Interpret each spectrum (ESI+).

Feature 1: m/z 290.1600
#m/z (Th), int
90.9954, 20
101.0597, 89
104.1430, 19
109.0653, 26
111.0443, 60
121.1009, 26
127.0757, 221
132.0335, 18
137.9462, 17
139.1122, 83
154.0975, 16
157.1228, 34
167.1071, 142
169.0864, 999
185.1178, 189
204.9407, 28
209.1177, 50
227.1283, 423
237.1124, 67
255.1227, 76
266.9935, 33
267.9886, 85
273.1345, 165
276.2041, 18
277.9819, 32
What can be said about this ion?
Composition C13H24NO6+; not identified further. Observed at 1.6 min.
Fragment ions: 273.1345: C13H21O6+; 255.1227: C13H19O5+; 237.1124: C13H17O4+; 227.1283: C12H19O4+; 209.1177: C12H17O3+; 185.1178: C10H17O3+; 169.0864: C9H13O3+; 167.1071: C10H15O2+; 139.1122: C9H15O+; 127.0757: C7H11O2+; 111.0443: C6H7O2+; 101.0597: C5H9O2+

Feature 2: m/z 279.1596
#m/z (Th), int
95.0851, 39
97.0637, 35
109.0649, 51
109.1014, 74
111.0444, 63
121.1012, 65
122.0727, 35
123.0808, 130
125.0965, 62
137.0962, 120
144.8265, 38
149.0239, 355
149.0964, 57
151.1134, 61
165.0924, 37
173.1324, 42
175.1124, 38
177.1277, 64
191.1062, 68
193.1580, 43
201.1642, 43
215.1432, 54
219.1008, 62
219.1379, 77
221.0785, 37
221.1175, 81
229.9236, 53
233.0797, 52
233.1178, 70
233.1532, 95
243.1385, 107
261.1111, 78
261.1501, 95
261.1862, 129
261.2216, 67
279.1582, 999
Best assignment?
C16H23O4+; most likely C16H22O4 as [M+H]+. No structure assigned. Observed at 0.7 min.
Fragment ions: 279.1582: precursor; 261.1501: C16H21O3+; 243.1385: C16H19O2+; 233.1532: C15H21O2+; 233.1178: C14H17O3+; 221.1175: C13H17O3+; 219.1379: C14H19O2+; 215.1432: C15H19O+; 201.1642: C15H21+; 191.1062: C12H15O2+; 177.1277: C12H17O+; 175.1124: C12H15O+; 173.1324: C13H17+; 165.0924: C10H13O2+; 149.0964: C10H13O+; 149.0239: C8H5O3+; 137.0962: C9H13O+; 125.0965: C8H13O+; 123.0808: C8H11O+; 121.1012: C9H13+; 111.0444: C6H7O2+; 109.1014: C8H13+; 109.0649: C7H9O+; 95.0851: C7H11+
Structure candidates for C16H22O4 [M+H]+, most likely first: Octyl hydrogen phthalate, CCCCCCCCOC(=O)c1ccccc1C(=O)O, p=0.15; something else, p=0.85

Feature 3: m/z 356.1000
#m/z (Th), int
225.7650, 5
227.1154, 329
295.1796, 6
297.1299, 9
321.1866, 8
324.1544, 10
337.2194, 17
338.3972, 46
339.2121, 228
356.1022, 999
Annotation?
No annotation. Observed at 3.8 min.

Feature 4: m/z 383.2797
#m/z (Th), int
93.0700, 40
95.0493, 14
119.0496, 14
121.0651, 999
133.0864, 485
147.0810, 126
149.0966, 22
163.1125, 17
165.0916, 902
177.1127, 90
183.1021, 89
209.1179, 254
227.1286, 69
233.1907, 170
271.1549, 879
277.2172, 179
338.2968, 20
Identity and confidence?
Composition C22H39O5+; not identified further. Likely class: Benzene and substituted derivatives. Observed at 6.2 min.
Fragment ions: 277.2172: C18H29O2+; 271.1549: C14H23O5+; 233.1907: C16H25O+; 227.1286: C12H19O4+; 209.1179: C12H17O3+; 183.1021: C10H15O3+; 165.0916: C10H13O2+; 147.0810: C10H11O+; 121.0651: C8H9O+

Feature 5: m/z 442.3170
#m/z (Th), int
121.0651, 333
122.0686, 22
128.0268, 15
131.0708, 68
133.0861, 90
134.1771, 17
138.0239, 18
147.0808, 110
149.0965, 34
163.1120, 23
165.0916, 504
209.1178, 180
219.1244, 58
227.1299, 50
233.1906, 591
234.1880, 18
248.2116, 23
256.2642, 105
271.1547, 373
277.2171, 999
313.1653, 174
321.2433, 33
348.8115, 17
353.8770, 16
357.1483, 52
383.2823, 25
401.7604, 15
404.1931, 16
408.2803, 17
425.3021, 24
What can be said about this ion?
C24H44NO6+; most likely C24H40O6 as [M+NH4]+. No structure assigned. Likely class: Benzene and substituted derivatives. Observed at 6.6 min.
Fragment ions: 313.1653: C16H25O6+; 277.2171: C18H29O2+; 271.1547: C14H23O5+; 256.2642: C16H34NO+; 233.1906: C16H25O+; 209.1178: C12H17O3+; 165.0916: C10H13O2+; 147.0808: C10H11O+; 131.0708: C6H11O3+; 121.0651: C8H9O+

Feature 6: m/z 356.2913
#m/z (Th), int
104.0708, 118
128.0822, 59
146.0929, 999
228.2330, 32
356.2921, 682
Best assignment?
C19H38N3O3+; most likely C19H37N3O3 as [M+H]+. No structure assigned. Observed at 8.2 min.
Fragment ions: 356.2921: precursor; 146.0929: C5H12N3O2+; 128.0822: C5H10N3O+; 104.0708: C4H10NO2+
Structure candidates for C19H37N3O3 [M+H]+, most likely first: CCCCCCCCCCCCCC(=O)NC(=N)N(C)CC(=O)OC (in silico), p=0.15; something else, p=0.85

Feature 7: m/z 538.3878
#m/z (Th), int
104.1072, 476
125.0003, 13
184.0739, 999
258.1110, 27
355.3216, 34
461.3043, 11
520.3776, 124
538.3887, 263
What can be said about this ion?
LPC 19:0, C27H56NO7P, [M+H]+; lysophosphatidylcholine by its class-specific fragments. Observed at 10.0 min.
Fragment ions: 538.3887: precursor; 520.3776: C27H55NO6P+; 184.0739: C5H15NO4P+; 104.1072: C5H14NO+

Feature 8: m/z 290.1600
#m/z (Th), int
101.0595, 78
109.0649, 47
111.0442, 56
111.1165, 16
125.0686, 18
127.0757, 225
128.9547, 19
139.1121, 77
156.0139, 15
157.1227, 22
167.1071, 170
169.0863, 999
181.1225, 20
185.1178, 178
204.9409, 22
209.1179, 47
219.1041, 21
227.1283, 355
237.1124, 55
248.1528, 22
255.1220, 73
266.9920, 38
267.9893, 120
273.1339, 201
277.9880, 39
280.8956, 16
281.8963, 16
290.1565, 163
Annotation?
Composition C13H24NO6+; not identified further. Observed at 0.2 min.
Fragment ions: 273.1339: C13H21O6+; 237.1124: C13H17O4+; 227.1283: C12H19O4+; 209.1179: C12H17O3+; 185.1178: C10H17O3+; 169.0863: C9H13O3+; 167.1071: C10H15O2+; 139.1121: C9H15O+; 127.0757: C7H11O2+; 111.0442: C6H7O2+; 109.0649: C7H9O+; 101.0595: C5H9O2+

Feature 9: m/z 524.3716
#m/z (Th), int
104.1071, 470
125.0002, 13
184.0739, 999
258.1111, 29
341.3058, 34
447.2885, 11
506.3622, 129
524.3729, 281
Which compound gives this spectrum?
LPC 18:0, C26H54NO7P, [M+H]+; lysophosphatidylcholine by its class-specific fragments. Observed at 8.9 min.
Fragment ions: 524.3729: precursor; 506.3622: C26H53NO6P+; 184.0739: C5H15NO4P+; 104.1071: C5H14NO+

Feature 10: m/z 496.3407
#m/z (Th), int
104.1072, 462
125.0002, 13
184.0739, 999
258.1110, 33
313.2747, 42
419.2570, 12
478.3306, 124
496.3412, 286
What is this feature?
[M+H]+ of LPC 16:0, C24H50NO7P (rule-based lipid annotation). Observed at 7.4 min.
Fragment ions: 496.3412: precursor; 478.3306: C24H49NO6P+; 313.2747: C19H37O3+; 184.0739: C5H15NO4P+; 104.1072: C5H14NO+

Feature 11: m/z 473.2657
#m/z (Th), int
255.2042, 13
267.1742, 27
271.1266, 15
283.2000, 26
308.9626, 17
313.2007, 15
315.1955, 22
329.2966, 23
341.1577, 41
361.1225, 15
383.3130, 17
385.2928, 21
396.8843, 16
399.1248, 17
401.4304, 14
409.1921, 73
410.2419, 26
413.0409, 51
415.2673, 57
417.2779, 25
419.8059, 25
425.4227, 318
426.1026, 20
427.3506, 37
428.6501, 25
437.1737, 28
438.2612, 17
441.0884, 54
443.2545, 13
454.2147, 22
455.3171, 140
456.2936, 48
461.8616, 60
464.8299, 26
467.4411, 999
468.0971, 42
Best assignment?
No annotation. Observed at 4.1 min.

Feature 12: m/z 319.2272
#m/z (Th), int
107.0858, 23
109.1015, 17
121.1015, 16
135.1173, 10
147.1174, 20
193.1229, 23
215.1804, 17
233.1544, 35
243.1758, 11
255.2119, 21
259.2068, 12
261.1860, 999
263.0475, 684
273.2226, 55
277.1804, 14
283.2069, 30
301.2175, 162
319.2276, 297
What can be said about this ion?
Composition C20H31O3+; not identified further. Observed at 5.1 min.
Fragment ions: 319.2276: precursor; 301.2175: C20H29O2+; 273.2226: C19H29O+; 261.1860: C17H25O2+

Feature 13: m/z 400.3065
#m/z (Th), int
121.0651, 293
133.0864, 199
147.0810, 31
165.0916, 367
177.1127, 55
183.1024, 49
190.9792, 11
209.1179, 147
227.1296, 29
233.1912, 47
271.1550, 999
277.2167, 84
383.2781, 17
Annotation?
Composition C22H42NO5+; not identified further. Observed at 6.2 min.
Fragment ions: 271.1550: C14H23O5+; 209.1179: C12H17O3+; 183.1024: C10H15O3+; 165.0916: C10H13O2+; 121.0651: C8H9O+

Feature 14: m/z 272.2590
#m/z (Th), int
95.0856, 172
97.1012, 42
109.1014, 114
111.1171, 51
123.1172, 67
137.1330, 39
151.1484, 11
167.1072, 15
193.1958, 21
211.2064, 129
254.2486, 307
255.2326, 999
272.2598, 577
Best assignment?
Tentative: Myristoyl Ethanolamide (C16H33NO2, [M+H]+), CCCCCCCCCCCCCC(=O)NCCO, or a close isomer. In shorthand, NAE 14:0. Chain isomers are possible. Belongs to Organonitrogen compounds. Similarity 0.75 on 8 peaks. Observed at 7.2 min.
Fragment ions: 272.2598: precursor; 255.2326: C16H31O2+; 254.2486: C16H32NO+; 211.2064: C14H27O+; 123.1172: C9H15+; 111.1171: C8H15+; 109.1014: C8H13+; 97.1012: C7H13+; 95.0856: C7H11+

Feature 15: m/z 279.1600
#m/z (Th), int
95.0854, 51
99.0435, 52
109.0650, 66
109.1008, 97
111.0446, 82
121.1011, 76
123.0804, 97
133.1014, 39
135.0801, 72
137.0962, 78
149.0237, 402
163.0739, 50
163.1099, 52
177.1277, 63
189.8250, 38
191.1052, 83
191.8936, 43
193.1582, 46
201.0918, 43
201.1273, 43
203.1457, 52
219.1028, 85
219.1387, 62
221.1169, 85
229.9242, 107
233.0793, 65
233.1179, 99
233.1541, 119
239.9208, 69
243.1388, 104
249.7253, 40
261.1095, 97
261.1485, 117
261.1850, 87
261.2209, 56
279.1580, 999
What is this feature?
C16H23O4+; most likely C16H22O4 as [M+H]+. No structure assigned. Observed at 0.1 min.
Fragment ions: 279.1580: precursor; 261.1485: C16H21O3+; 243.1388: C16H19O2+; 233.1541: C15H21O2+; 233.1179: C14H17O3+; 221.1169: C13H17O3+; 219.1387: C14H19O2+; 219.1028: C13H15O3+; 201.1273: C14H17O+; 201.0918: C13H13O2+; 177.1277: C12H17O+; 149.0237: C8H5O3+; 137.0962: C9H13O+; 135.0801: C9H11O+; 133.1014: C10H13+; 123.0804: C8H11O+; 121.1011: C9H13+; 111.0446: C6H7O2+; 109.1008: C8H13+; 109.0650: C7H9O+; 99.0435: C5H7O2+; 95.0854: C7H11+

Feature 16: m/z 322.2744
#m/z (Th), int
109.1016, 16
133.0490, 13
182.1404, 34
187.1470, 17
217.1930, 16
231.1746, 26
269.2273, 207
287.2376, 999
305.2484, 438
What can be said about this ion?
C20H36NO2+; most likely C20H32O2 as [M+NH4]+. No structure assigned. Observed at 6.8 min.
Fragment ions: 305.2484: C20H33O2+; 287.2376: C20H31O+; 269.2273: C20H29+

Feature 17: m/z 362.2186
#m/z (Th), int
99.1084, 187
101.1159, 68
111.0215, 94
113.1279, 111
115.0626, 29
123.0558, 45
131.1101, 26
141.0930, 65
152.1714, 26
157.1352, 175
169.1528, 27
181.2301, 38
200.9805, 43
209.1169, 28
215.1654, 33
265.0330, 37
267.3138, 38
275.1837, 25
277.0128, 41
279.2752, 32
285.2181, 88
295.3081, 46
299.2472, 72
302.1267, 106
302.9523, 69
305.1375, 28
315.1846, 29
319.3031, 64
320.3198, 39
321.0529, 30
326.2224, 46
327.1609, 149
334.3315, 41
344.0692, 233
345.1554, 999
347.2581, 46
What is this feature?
No confident match or formula. Observed at 1.8 min.

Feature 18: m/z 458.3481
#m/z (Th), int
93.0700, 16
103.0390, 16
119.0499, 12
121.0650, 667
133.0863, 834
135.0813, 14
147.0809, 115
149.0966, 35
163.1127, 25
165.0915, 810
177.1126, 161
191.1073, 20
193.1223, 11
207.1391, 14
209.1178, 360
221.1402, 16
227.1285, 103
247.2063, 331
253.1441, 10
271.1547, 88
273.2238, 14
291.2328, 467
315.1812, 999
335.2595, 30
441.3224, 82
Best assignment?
C25H48NO6+; most likely C25H44O6 as [M+NH4]+. No structure assigned. Likely class: Benzene and substituted derivatives. Observed at 6.8 min.
Fragment ions: 441.3224: C25H45O6+; 315.1812: C16H27O6+; 271.1547: C14H23O5+; 247.2063: C17H27O+; 227.1285: C12H19O4+; 209.1178: C12H17O3+; 165.0915: C10H13O2+; 147.0809: C10H11O+; 121.0650: C8H9O+
Structure candidates for C25H44O6 [M+NH4]+, most likely first: CCCCCCC(C)(C)c1ccc(OCCOCCOCCOCCOCCO)cc1, p=0.43; CCCCCCCCCc1ccc(OCCOCCOCCOCCOCCO)cc1, p=0.11; CCCCCC(C)(CC)c1ccc(OCCOCCOCCOCCOCCO)cc1, p=0.04; CCC(C)CCC(CC)c1ccc(OCCOCCOCCOCCOCCO)cc1, p=0.04; something else, p=0.38

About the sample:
Acquired on: LTQ Velos ETD
Study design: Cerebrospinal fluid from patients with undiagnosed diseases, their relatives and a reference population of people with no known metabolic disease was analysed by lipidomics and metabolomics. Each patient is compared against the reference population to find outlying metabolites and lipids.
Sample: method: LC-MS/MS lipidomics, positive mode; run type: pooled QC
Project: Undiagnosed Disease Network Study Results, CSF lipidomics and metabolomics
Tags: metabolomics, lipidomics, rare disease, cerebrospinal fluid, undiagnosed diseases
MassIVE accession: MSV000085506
